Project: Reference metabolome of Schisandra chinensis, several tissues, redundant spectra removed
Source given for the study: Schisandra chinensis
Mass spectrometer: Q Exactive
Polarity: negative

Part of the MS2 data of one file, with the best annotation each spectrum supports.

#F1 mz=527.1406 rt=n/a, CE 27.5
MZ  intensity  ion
85.029  7  C4H5O2-
93.035  6  C6H5O-
135.045  19  C8H7O2-
161.025  5  C9H5O3-
173.046  6  C7H9O5-
179.035  13  C9H7O4-
191.056  100  C7H11O6-
353.088  14  C16H17O9- (C7H10O5 lost)
527.141  20  C23H27O14- (precursor)
What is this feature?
C23H27O14-; most likely C23H28O14 as [M-H]-. No structure assigned. Class: Organooxygen compounds.

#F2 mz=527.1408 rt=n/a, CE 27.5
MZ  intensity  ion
73.030  13  C3H5O2-
83.050  5  C5H7O-
93.035  38  C6H5O-
99.009  5  C4H3O3-
99.045  4  C5H7O2-
111.045  17  C6H7O2-
135.045  100  C8H7O2-
137.025  10  C7H5O3-
155.035  9  C7H7O4-
173.046  87  C7H9O5-
179.035  29  C9H7O4-
191.056  5  C7H11O6-
353.087  18
527.142  12  C23H27O14- (precursor)
Identity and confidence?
C23H27O14-; most likely C23H28O14 as [M-H]-. No structure assigned. Class: Organooxygen compounds.

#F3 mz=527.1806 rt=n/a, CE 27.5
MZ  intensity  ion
61.988  3
71.014  9  C3H3O2-
78.986  5  CH3O2S-
79.957  10
80.965  58  HO3S-
85.030  3  C4H5O2-
94.981  13  CH3O3S-
101.025  4  C4H5O3-
122.976  6  C2H3O4S-
125.025  4  C6H5O3-
134.976  4  C3H3O4S-
148.991  5  C4H5O4S-
152.986  6  C3H5O5S-
164.986  9  C4H5O5S-
206.997  3  C6H7O6S-
209.118  3  C12H17O3-
225.007  18  C6H9O7S-
527.180  100  C21H35O13S- (precursor)
Which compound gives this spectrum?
C21H35O13S-; most likely C21H36O13S as [M-H]-. No structure assigned.

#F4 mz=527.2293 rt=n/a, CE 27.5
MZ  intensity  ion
59.014  25  C2H3O2-
69.035  9  C4H5O-
93.071  17  C7H9-
97.030  35  C5H5O2-
99.045  7  C5H7O2-
121.066  7  C8H9O-
137.061  24  C8H9O2-
147.118  10  C11H15-
149.061  9  C9H9O2-
159.118  10  C12H15-
191.108  13  C12H15O2-
203.108  12  C13H15O2-
233.155  19  C15H21O2-
243.101  12
255.103  18  C16H15O3-
377.249  9  C26H33O2- (C3H2O7 lost)
385.218  21  C27H29O2- (C2H6O7 lost)
389.176  10  C25H25O4- (C4H10O5 lost)
403.229  27  C27H31O3- (C2H4O6 lost)
421.240  10  C27H33O4- (C2H2O5 lost)
429.207  40  C28H29O4- (CH6O5 lost)
433.167  10  C26H25O6- (C3H10O3 lost)
447.218  100  C28H31O5- (CH4O4 lost)
448.221  10
465.229  20  C28H33O6- (CH2O3 lost)
491.209  29  C29H31O7- (2 H2O lost)
509.216  23
527.227  8  C29H35O9- (precursor)
Which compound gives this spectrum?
C29H35O9-; most likely C29H36O9 as [M-H]-. No structure assigned.

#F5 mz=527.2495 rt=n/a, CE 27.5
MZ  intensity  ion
55.019  5  C3H3O-
57.035  6  C3H5O-
59.014  28  C2H3O2-
71.014  96  C3H3O2-
73.030  32  C3H5O2-
83.014  15  C4H3O2-
85.030  44  C4H5O2-
89.024  12  C3H5O3-
95.014  6  C5H3O2-
97.029  5  C5H5O2-
99.009  15  C4H3O3-
101.024  74  C4H5O3-
113.025  41  C5H5O3-
125.025  6  C6H5O3-
131.035  10  C5H7O4-
143.035  7  C6H7O4-
159.030  12  C6H7O5-
161.046  88  C6H9O5-
395.207  100  C21H31O7- (C5H8O4 lost)
396.210  7
527.251  8  C26H39O11- (precursor)
Annotation?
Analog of 4-(4-Hydroxyphenyl)-2-butanyl 6-O-[(4xi)-alpha-L-threo-pentofuranosyl]-beta-D-glucopyranoside (CC(CCc1ccc(O)cc1)OC1OC(COC2OC(CO)C(O)C2O)C(O)C(O)C1O); mass difference +68.0626, +C5H8. 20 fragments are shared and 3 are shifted. Ion C26H39O11-, neutral C26H40O11. Treat the relationship as a lead only.

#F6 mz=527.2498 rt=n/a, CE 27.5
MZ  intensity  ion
59.014  6  C2H3O2-
71.014  8  C3H3O2-
89.025  10  C3H5O3-
125.025  4  C6H5O3-
233.155  100  C15H21O2-
234.158  5
Best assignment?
C26H39O11-; most likely C26H40O11 as [M-H]-. No structure assigned.
Candidates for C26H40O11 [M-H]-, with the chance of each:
- Cc1cc2c(c(O)c1OC1OC(COC3OCC(O)C(O)C3O)C(O)C(O)C1O)C(C)CCC2C(C)C (in silico), p=0.13
- not listed, p=0.87

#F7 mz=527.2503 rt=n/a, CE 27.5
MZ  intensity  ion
55.019  6  C3H3O-
57.035  7  C3H5O-
59.014  29  C2H3O2-
71.014  92  C3H3O2-
73.030  30  C3H5O2-
83.014  13  C4H3O2-
85.030  43  C4H5O2-
89.025  12  C3H5O3-
95.014  6  C5H3O2-
99.009  15  C4H3O3-
101.025  65  C4H5O3-
113.025  36  C5H5O3-
125.025  6  C6H5O3-
131.035  10  C5H7O4-
143.035  7  C6H7O4-
159.030  9  C6H7O5-
161.046  85  C6H9O5-
395.208  100  C21H31O7- (C5H8O4 lost)
396.211  8
527.252  8  C26H39O11- (precursor)
Which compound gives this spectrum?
Level 3: related to the [M-H]- ion of 4-(4-Hydroxyphenyl)-2-butanyl 6-O-[(4xi)-alpha-L-threo-pentofuranosyl]-beta-D-glucopyranoside, CC(CCc1ccc(O)cc1)OC1OC(COC2OC(CO)C(O)C2O)C(O)C(O)C1O, with +C5H8 (+68.0626 Da). 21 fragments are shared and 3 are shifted. Formula C26H40O11, [M-H]-. The formula is firmer than the structure.

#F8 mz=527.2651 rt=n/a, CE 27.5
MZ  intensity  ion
57.034  7  C3H5O-
59.014  18  C2H3O2-
69.034  5  C4H5O-
71.014  12  C3H3O2-
85.029  5  C4H5O2-
87.009  6  C3H3O3-
89.024  13  C3H5O3-
95.050  29  C6H7O-
97.030  6  C5H5O2-
101.024  4  C4H5O3-
105.071  17  C8H9-
107.051  5  C7H7O-
113.024  5  C5H5O3-
123.082  32  C8H11O-
137.060  5  C8H9O2-
137.097  6  C9H13O-
139.077  71  C8H11O2-
151.076  10  C9H11O2-
153.092  5  C9H13O2-
209.119  5  C12H17O3-
233.155  5  C15H21O2-
291.197  16  C18H27O3-
303.233  20  C20H31O2-
365.233  14  C21H33O5- (C9H6O3 lost)
483.275  12  C29H39O6- (CO2 lost)
483.334  5
509.251  10
527.264  100  C30H39O8- (precursor)
Best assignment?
C30H39O8-; most likely C30H40O8 as [M-H]-. No structure assigned.
